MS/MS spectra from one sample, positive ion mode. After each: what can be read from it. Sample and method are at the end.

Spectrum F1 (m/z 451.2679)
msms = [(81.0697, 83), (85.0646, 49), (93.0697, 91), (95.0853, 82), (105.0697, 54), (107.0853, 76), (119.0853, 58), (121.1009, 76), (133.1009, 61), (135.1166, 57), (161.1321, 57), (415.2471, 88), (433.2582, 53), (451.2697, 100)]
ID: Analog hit: a known compound | CC1CCC2(CO)C(C(=O)O)=CCCC2C1(C)CCC(CO)CCO | [M+H-2H2O]+ | delta +132.0423 | +C5H8O4. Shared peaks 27, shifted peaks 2. That gives C25H39O7+. The link is tentative. RT = 268 s.
Fragment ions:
  451.2697 C25H39O7+ precursor
  433.2582 C25H37O6+ loss of H2O
  415.2471 C25H35O5+ loss of 2 H2O
  161.1321 C12H17+
  135.1166 C10H15+
  133.1009 C10H13+
  119.0853 C9H11+
  107.0853 C8H11+
  105.0697 C8H9+
  95.0853 C7H11+
  93.0697 C7H9+
  85.0646 C5H9O+
  81.0697 C6H9+

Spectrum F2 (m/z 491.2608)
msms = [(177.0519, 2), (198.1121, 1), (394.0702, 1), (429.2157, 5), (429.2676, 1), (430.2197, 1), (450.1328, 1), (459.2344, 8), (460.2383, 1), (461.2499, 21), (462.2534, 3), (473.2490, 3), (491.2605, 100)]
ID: Likely formula C25H40O8 ([M+Na]+, ion C25H40NaO8+). (p = 0.98). RT = 269 s.
Fragment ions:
  491.2605 C25H40NaO8+ precursor
  473.2490 C25H38NaO7+ loss of H2O
  461.2499 C24H38NaO7+ loss of CH2O
  459.2344 C24H36NaO7+ loss of CH4O
  177.0519 C8H10NaO3+

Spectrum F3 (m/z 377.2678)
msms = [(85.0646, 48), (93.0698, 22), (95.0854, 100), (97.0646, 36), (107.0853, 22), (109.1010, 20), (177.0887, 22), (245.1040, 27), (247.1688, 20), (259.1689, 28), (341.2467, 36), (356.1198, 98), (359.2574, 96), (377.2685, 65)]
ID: Ion formula C23H37O4+; adduct and structure open. (p = 1.00). RT = 274 s.
Fragment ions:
  377.2685 C23H37O4+ precursor
  359.2574 C23H35O3+ loss of H2O
  341.2467 C23H33O2+ loss of 2 H2O
  259.1689 C17H23O2+
  247.1688 C16H23O2+
  109.1010 C8H13+
  107.0853 C8H11+
  97.0646 C6H9O+
  95.0854 C7H11+
  93.0698 C7H9+
  85.0646 C5H9O+

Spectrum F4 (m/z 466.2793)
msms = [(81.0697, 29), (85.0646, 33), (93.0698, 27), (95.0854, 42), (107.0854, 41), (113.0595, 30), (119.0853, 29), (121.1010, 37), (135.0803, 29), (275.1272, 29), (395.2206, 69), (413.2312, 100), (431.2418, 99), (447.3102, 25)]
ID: Ion formula C25H40NO7+; adduct and structure open. (p = 0.97). RT = 281 s.
Fragment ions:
  431.2418 C25H35O6+ loss of H2O + NH3
  413.2312 C25H33O5+ loss of 2 H2O + NH3
  395.2206 C25H31O4+ loss of H9NO3
  275.1272 C16H19O4+
  135.0803 C9H11O+
  119.0853 C9H11+
  113.0595 C6H9O2+
  107.0854 C8H11+
  95.0854 C7H11+
  93.0698 C7H9+
  85.0646 C5H9O+
  81.0697 C6H9+

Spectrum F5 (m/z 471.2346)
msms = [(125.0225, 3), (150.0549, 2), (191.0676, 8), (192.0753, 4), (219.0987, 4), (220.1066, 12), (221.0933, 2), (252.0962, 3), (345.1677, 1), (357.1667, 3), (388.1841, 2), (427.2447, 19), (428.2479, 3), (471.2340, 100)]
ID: Likely formula C25H36O7 ([M+Na]+, ion C25H36NaO7+). (p = 0.99). RT = 283 s.
Fragment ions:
  471.2340 C25H36NaO7+ precursor
  427.2447 C24H36NaO5+ loss of CO2
  388.1841 C20H29NaO6+•
  357.1667 C19H26NaO5+
  221.0933 C14H14NaO+
  219.0987 C11H16NaO3+
  191.0676 C9H12NaO3+
  125.0225 C6H5O3+

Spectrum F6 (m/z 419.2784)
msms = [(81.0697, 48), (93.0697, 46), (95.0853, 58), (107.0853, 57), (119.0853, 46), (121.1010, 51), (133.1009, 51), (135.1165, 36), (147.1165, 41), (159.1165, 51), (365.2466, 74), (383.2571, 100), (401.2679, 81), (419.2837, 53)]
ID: Unassigned. RT = 288 s

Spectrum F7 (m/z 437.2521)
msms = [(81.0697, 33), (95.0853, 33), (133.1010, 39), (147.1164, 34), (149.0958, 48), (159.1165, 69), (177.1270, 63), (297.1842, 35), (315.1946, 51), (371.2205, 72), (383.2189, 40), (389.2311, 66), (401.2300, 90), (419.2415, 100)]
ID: Ion formula C24H37O7+; adduct and structure open. This ion alone may not settle the call. (p = 0.91). RT = 297 s.
Fragment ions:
  419.2415 C24H35O6+ loss of H2O
  389.2311 C23H33O5+ loss of CH4O2
  371.2205 C23H31O4+ loss of CH6O3
  315.1946 C20H27O3+
  177.1270 C12H17O+
  159.1165 C12H15+
  149.0958 C10H13O+
  147.1164 C11H15+
  133.1010 C10H13+
  95.0853 C7H11+
  81.0697 C6H9+

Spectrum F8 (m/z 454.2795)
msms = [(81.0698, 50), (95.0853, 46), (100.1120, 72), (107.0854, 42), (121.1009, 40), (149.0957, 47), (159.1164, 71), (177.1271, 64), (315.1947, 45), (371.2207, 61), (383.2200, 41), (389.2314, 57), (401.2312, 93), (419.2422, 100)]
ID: Ion formula C24H40NO7+; adduct and structure open. (p = 0.96). RT = 297 s.
Fragment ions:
  419.2422 C24H35O6+ loss of H2O + NH3
  401.2312 C24H33O5+ loss of 2 H2O + NH3
  389.2314 C23H33O5+ loss of CH7NO2
  383.2200 C24H31O4+ loss of H9NO3
  371.2207 C23H31O4+ loss of CH9NO3
  177.1271 C12H17O+
  159.1164 C12H15+
  149.0957 C10H13O+
  107.0854 C8H11+
  95.0853 C7H11+
  81.0698 C6H9+

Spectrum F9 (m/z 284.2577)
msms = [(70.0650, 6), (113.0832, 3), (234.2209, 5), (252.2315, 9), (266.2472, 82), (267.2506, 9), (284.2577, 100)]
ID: Likely formula C17H33NO2 ([M+H]+, ion C17H34NO2+). (p = 0.94). RT = 300 s.
Fragment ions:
  284.2577 C17H34NO2+ precursor
  266.2472 C17H32NO+ loss of H2O
  252.2315 C16H30NO+ loss of CH4O
  234.2209 C16H28N+ loss of CH6O2
  70.0650 C4H8N+

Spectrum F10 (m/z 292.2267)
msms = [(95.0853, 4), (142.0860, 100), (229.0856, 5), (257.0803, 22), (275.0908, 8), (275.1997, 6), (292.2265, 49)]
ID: Ion formula C18H30NO2+; adduct and structure open. (p = 1.00). RT = 304 s.
Ranked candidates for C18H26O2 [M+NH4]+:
  Nandrolone, CC12CCC3C4CCC(=O)C=C4CCC3C1CCC2O, p=26%
  6-[5]-ladderane-hexanoic acid, O=C(O)CCCCCC1CC2C1C1C3C4CCC4C3C21, p=3%
  something else, p=71%
Fragment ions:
  292.2265 C18H30NO2+ precursor
  275.1997 C18H27O2+ loss of NH3
  142.0860 C7H12NO2+
  95.0853 C7H11+

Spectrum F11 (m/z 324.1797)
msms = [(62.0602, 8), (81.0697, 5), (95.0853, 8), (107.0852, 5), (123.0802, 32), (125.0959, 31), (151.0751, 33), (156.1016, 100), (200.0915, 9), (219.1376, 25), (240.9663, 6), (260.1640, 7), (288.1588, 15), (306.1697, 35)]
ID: Likely formula C17H25NO5 ([M+H]+, ion C17H26NO5+). (p = 0.85). RT = 304 s.
Fragment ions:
  306.1697 C17H24NO4+ loss of H2O
  288.1588 C17H22NO3+ loss of 2 H2O
  260.1640 C16H22NO2+ loss of CH2O2 + H2O
  219.1376 C14H19O2+
  200.0915 C9H14NO4+
  156.1016 C8H14NO2+
  151.0751 C9H11O2+
  125.0959 C8H13O+
  123.0802 C8H11O+
  107.0852 C8H11+
  95.0853 C7H11+
  81.0697 C6H9+
  62.0602 C2H8NO+

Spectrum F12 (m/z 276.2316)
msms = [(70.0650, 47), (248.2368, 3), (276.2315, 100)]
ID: Ion formula C18H30NO+; adduct and structure open. (p = 0.96). RT = 306 s.
Fragment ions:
  276.2315 C18H30NO+ precursor
  248.2368 C17H30N+ loss of CO
  70.0650 C4H8N+

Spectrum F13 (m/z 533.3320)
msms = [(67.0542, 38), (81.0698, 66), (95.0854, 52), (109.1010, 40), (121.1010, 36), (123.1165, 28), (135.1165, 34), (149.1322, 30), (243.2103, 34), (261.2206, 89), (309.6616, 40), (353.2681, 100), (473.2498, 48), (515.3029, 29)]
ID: Likely formula C27H48O10 ([M+H]+, ion C27H49O10+). Likely class: Fatty Acyls. (p = 0.93). RT = 314 s.
Fragment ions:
  353.2681 C21H37O4+
  261.2206 C18H29O+
  243.2103 C18H27+
  149.1322 C11H17+
  135.1165 C10H15+
  123.1165 C9H15+
  109.1010 C8H13+
  95.0854 C7H11+
  81.0698 C6H9+
  67.0542 C5H7+

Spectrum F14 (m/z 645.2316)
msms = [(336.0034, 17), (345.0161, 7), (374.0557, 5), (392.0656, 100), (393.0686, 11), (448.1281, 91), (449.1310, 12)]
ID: Unassigned. RT = 316 s

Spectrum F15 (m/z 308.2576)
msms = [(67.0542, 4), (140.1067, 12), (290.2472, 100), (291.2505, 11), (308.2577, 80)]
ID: Likely formula C19H33NO2 ([M+H]+, ion C19H34NO2+). (p = 0.86). RT = 318 s.
Ranked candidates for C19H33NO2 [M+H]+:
  Pumiliotoxin A, CCC(O)C(C)=CCC(C)C=C1CN2CCCC2C(C)(O)C1, p=13%
  CCC=C(C)C(O)CC(C)C=C1CN2CCCC2C(C)(O)C1, p=4%
  something else, p=83%
Fragment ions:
  308.2577 C19H34NO2+ precursor
  290.2472 C19H32NO+ loss of H2O
  140.1067 C8H14NO+
  67.0542 C5H7+

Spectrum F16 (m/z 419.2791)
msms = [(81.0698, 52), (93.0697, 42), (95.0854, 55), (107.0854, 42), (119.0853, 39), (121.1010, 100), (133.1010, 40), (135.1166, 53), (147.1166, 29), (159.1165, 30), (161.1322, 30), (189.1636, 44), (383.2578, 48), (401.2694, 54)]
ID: Level 3: related to the [M+H-H2O]+ ion of terpestacin, CC1=CCC2(C)C(=O)C(O)=C(C(C)CO)C2CC=C(C)C(O)CCC(C)=CCC1, with +H2O2 (+34.0055 Da). (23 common, 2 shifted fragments) That gives C25H39O5+. The link is tentative. RT = 322 s.
Fragment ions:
  401.2694 C25H37O4+ loss of H2O
  383.2578 C25H35O3+ loss of 2 H2O
  189.1636 C14H21+
  161.1322 C12H17+
  159.1165 C12H15+
  147.1166 C11H15+
  135.1166 C10H15+
  133.1010 C10H13+
  119.0853 C9H11+
  107.0854 C8H11+
  95.0854 C7H11+
  93.0697 C7H9+
  81.0698 C6H9+

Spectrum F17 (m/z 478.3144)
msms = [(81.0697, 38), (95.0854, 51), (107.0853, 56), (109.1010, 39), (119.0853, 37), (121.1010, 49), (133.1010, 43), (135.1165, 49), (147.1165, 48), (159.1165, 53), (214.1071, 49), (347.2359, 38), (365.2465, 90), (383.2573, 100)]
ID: Ion formula C27H44NO6+; adduct and structure open. (p = 1.00). RT = 325 s.
Fragment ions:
  383.2573 C25H35O3+ loss of C2H9NO3
  365.2465 C25H33O2+
  347.2359 C25H31O+
  214.1071 C10H16NO4+
  159.1165 C12H15+
  147.1165 C11H15+
  135.1165 C10H15+
  133.1010 C10H13+
  119.0853 C9H11+
  109.1010 C8H13+
  107.0853 C8H11+
  95.0854 C7H11+
  81.0697 C6H9+

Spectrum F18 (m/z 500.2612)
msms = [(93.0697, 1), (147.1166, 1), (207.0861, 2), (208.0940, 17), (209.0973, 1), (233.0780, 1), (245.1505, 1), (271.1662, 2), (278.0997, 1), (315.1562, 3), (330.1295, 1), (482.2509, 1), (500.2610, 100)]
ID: Likely formula C26H39NO7 ([M+Na]+, ion C26H39NNaO7+). (p = 0.96). RT = 327 s.
Fragment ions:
  500.2610 C26H39NNaO7+ precursor
  482.2509 C26H37NNaO6+ loss of H2O
  330.1295 C16H21NNaO5+
  315.1562 C17H24NaO4+
  278.0997 C12H17NNaO5+
  271.1662 C16H24NaO2+
  245.1505 C14H22NaO2+
  233.0780 C11H14NaO4+
  208.0940 C9H15NNaO3+
  207.0861 C8H15O6+
  147.1166 C11H15+
  93.0697 C7H9+

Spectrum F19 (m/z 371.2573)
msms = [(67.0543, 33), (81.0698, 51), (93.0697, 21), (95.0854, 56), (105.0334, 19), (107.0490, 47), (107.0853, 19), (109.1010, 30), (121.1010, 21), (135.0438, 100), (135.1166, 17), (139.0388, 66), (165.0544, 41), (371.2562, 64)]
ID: Ion formula C24H35O3+; adduct and structure open. (p = 0.99). RT = 328 s.
Fragment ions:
  371.2562 C24H35O3+ precursor
  165.0544 C9H9O3+
  139.0388 C7H7O3+
  135.1166 C10H15+
  135.0438 C8H7O2+
  109.1010 C8H13+
  107.0853 C8H11+
  107.0490 C7H7O+
  105.0334 C7H5O+
  95.0854 C7H11+
  93.0697 C7H9+
  81.0698 C6H9+
  67.0543 C5H7+

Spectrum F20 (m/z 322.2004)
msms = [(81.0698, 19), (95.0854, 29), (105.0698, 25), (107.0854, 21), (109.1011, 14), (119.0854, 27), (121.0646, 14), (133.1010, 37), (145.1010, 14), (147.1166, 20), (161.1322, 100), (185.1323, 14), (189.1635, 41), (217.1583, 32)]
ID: Ion formula C18H28NO4+; adduct and structure open. (p = 1.00). RT = 332 s.
Fragment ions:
  217.1583 C15H21O+
  189.1635 C14H21+
  185.1323 C14H17+
  161.1322 C12H17+
  147.1166 C11H15+
  145.1010 C11H13+
  133.1010 C10H13+
  121.0646 C8H9O+
  119.0854 C9H11+
  109.1011 C8H13+
  107.0854 C8H11+
  105.0698 C8H9+
  95.0854 C7H11+
  81.0698 C6H9+

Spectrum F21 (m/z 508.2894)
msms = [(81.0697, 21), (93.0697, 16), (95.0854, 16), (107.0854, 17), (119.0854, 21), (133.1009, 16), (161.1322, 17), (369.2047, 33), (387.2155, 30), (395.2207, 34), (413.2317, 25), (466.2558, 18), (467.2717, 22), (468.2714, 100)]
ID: Likely formula C27H38O8 ([M+NH4]+, ion C27H42NO8+). (p = 0.96). RT = 334 s.
Fragment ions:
  468.2714 C25H40O8+•
  466.2558 C25H38O8+•
  413.2317 C25H33O5+ loss of C2H9NO3
  395.2207 C25H31O4+
  387.2155 C23H31O5+
  161.1322 C12H17+
  133.1009 C10H13+
  119.0854 C9H11+
  107.0854 C8H11+
  95.0854 C7H11+
  93.0697 C7H9+
  81.0697 C6H9+

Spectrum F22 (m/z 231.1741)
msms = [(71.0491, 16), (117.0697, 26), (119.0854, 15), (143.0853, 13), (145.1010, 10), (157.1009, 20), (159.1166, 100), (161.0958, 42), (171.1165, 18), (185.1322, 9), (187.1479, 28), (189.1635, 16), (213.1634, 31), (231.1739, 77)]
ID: Ion formula C16H23O+; adduct and structure open. (p = 0.99). RT = 335 s.
Fragment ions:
  231.1739 C16H23O+ precursor
  213.1634 C16H21+ loss of H2O
  189.1635 C14H21+ loss of C2H2O
  187.1479 C14H19+ loss of C2H4O
  185.1322 C14H17+ loss of C2H6O
  171.1165 C13H15+ loss of C3H8O
  161.0958 C11H13O+ loss of C5H10
  159.1166 C12H15+ loss of C4H8O
  157.1009 C12H13+ loss of C4H10O
  145.1010 C11H13+ loss of C5H10O
  143.0853 C11H11+ loss of C5H12O
  119.0854 C9H11+
  117.0697 C9H9+
  71.0491 C4H7O+

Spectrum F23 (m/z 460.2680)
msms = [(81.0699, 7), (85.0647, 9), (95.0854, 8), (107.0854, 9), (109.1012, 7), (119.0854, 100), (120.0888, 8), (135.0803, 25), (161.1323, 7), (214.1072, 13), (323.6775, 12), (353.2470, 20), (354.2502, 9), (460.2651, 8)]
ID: Best ion formula, uncertain: C26H38NO6+. (p = 0.63). RT = 347 s.
Fragment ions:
  460.2651 C26H38NO6+ precursor
  353.2470 C24H33O2+
  214.1072 C10H16NO4+
  161.1323 C12H17+
  135.0803 C9H11O+
  119.0854 C9H11+
  109.1012 C8H13+
  107.0854 C8H11+
  95.0854 C7H11+
  85.0647 C5H9O+
  81.0699 C6H9+

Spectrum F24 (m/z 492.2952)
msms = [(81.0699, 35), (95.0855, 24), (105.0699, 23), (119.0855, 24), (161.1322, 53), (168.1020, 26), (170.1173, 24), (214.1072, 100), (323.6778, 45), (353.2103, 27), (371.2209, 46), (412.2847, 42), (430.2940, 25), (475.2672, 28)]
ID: Ion formula C27H42NO7+; adduct and structure open. (p = 0.99). RT = 348 s.
Fragment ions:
  475.2672 C27H39O7+ loss of NH3
  430.2940 C26H40NO4+ loss of CH2O3
  412.2847 C26H38NO3+ loss of CH4O4
  371.2209 C23H31O4+
  214.1072 C10H16NO4+
  170.1173 C9H16NO2+
  168.1020 C9H14NO2+
  161.1322 C12H17+
  119.0855 C9H11+
  105.0699 C8H9+
  95.0855 C7H11+
  81.0699 C6H9+

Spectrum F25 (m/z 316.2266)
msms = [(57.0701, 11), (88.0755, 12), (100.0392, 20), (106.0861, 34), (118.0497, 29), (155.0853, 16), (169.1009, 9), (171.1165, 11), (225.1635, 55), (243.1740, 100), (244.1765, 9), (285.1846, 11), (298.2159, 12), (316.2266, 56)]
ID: Ion formula C20H30NO2+; adduct and structure open. (p = 0.97). RT = 357 s.
Fragment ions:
  316.2266 C20H30NO2+ precursor
  298.2159 C20H28NO+ loss of H2O
  285.1846 C19H25O2+ loss of CH5N
  243.1740 C17H23O+ loss of C3H7NO
  225.1635 C17H21+ loss of C3H9NO2
  171.1165 C13H15+
  169.1009 C13H13+
  155.0853 C12H11+
  106.0861 C4H12NO2+
  100.0392 C4H6NO2+
  88.0755 C4H10NO+
  57.0701 C4H9+

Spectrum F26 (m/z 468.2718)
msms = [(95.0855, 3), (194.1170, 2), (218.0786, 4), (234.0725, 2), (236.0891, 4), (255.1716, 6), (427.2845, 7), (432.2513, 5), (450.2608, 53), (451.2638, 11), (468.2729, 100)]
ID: Likely formula C26H39NO5 ([M+Na]+, ion C26H39NNaO5+). (p = 0.95). RT = 361 s.
Fragment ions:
  468.2729 C26H39NNaO5+ precursor
  450.2608 C26H37NNaO4+ loss of H2O
  255.1716 C16H24NaO+
  236.0891 C10H15NNaO4+
  234.0725 C10H13NNaO4+
  218.0786 C10H13NNaO3+
  194.1170 C11H16NO2+
  95.0855 C7H11+

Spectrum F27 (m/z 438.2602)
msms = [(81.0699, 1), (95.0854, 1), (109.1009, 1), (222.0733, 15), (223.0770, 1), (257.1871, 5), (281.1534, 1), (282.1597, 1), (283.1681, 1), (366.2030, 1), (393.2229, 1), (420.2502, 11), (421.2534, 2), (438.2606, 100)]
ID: Likely formula C25H37NO4 ([M+Na]+, ion C25H37NNaO4+). (p = 0.98). RT = 365 s.
Ranked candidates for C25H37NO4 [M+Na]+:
  CC=C(C)C1C=CC2CC(C)CC(C)C2C1C(O)=C1C(=O)NC(CC(C)(C)O)C1=O, p=34%
  CC1CC(C)C2C(C=CC(C3(C)OC3C)C2C(=O)C2=C(O)C(C(C)C)N(C)C2=O)C1, p=12%
  something else, p=54%
Fragment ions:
  438.2606 C25H37NNaO4+ precursor
  420.2502 C25H35NNaO3+ loss of H2O
  366.2030 C21H29NNaO3+ loss of C4H8O
  283.1681 C19H23O2+
  281.1534 C19H21O2+
  257.1871 C16H26NaO+
  222.0733 C9H13NNaO4+
  109.1009 C8H13+
  95.0854 C7H11+
  81.0699 C6H9+

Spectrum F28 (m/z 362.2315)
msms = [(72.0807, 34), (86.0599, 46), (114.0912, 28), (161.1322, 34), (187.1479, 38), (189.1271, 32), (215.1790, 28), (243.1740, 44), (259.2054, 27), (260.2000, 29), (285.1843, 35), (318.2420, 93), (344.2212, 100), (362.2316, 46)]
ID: Likely formula C21H31NO4 ([M+H]+, ion C21H32NO4+). (p = 0.86). RT = 366 s.
Fragment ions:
  362.2316 C21H32NO4+ precursor
  344.2212 C21H30NO3+ loss of H2O
  318.2420 C20H32NO2+ loss of CO2
  285.1843 C19H25O2+ loss of C2H7NO2
  260.2000 C17H26NO+
  259.2054 C18H27O+
  243.1740 C17H23O+
  215.1790 C16H23+
  189.1271 C13H17O+
  187.1479 C14H19+
  161.1322 C12H17+
  114.0912 C6H12NO+
  86.0599 C4H8NO+
  72.0807 C4H10N+

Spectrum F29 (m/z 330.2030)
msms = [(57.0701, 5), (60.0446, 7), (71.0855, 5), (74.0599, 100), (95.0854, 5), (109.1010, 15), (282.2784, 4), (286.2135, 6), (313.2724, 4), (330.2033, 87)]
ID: Ion formula C18H29NNaO3+; adduct and structure open. This ion alone may not settle the call. (p = 0.93). RT = 380 s.
Fragment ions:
  330.2033 C18H29NNaO3+ precursor
  286.2135 C17H29NNaO+ loss of CO2
  109.1010 C8H13+
  95.0854 C7H11+
  74.0599 C3H8NO+
  71.0855 C5H11+
  60.0446 C2H6NO+
  57.0701 C4H9+

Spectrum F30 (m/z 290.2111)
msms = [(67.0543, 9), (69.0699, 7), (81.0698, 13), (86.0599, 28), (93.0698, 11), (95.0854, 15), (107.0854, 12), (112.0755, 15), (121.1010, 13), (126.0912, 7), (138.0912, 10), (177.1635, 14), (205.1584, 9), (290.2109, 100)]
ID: Ion formula C18H28NO2+; adduct and structure open. (p = 1.00). RT = 380 s.
Fragment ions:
  290.2109 C18H28NO2+ precursor
  205.1584 C14H21O+ loss of C4H7NO
  177.1635 C13H21+
  138.0912 C8H12NO+
  126.0912 C7H12NO+
  112.0755 C6H10NO+
  107.0854 C8H11+
  95.0854 C7H11+
  93.0698 C7H9+
  86.0599 C4H8NO+
  81.0698 C6H9+
  69.0699 C5H9+
  67.0543 C5H7+

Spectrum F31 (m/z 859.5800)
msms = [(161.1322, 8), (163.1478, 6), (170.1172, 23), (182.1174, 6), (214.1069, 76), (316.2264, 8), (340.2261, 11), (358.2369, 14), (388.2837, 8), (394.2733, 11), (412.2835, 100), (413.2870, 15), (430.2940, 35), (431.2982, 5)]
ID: Ion formula C52H79N2O8+; adduct and structure open. This ion alone may not settle the call. (p = 0.97). RT = 385 s.
Fragment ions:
  430.2940 C26H40NO4+
  412.2835 C26H38NO3+
  394.2733 C26H36NO2+
  388.2837 C24H38NO3+
  358.2369 C22H32NO3+
  340.2261 C22H30NO2+
  316.2264 C20H30NO2+
  214.1069 C10H16NO4+
  182.1174 C10H16NO2+
  170.1172 C9H16NO2+
  163.1478 C12H19+
  161.1322 C12H17+

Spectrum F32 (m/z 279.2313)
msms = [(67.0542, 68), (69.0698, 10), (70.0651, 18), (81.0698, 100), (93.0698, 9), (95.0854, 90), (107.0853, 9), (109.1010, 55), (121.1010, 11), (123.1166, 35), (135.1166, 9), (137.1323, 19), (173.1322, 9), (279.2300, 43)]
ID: [M+H]+ of FA 18:3, C18H30O2; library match, given at the level the spectrum supports. Double-bond position and branching are not determined. Belongs to fatty acid. RT = 387 s.
Fragment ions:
  279.2300 C18H31O2+ precursor
  137.1323 C10H17+
  135.1166 C10H15+
  123.1166 C9H15+
  109.1010 C8H13+
  107.0853 C8H11+
  95.0854 C7H11+
  93.0698 C7H9+
  81.0698 C6H9+
  69.0698 C5H9+
  67.0542 C5H7+

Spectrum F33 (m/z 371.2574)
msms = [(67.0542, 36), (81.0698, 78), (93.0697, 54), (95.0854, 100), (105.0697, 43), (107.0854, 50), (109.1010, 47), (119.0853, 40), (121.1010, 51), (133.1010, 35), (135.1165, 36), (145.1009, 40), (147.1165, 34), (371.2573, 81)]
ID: Ion formula C24H35O3+; adduct and structure open. (p = 0.97). RT = 388 s.
Fragment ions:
  371.2573 C24H35O3+ precursor
  147.1165 C11H15+
  145.1009 C11H13+
  135.1165 C10H15+
  133.1010 C10H13+
  119.0853 C9H11+
  109.1010 C8H13+
  107.0854 C8H11+
  105.0697 C8H9+
  95.0854 C7H11+
  93.0697 C7H9+
  81.0698 C6H9+
  67.0542 C5H7+

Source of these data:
Organism: Alternaria
Mass spectrometer: Q Exactive
Study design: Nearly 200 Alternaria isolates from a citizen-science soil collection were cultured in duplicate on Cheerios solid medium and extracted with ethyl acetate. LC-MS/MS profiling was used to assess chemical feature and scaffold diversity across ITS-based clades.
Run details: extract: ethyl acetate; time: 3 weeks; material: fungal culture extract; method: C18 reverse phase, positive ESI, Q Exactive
Title: Chemical and Genetic Fungal Diversity
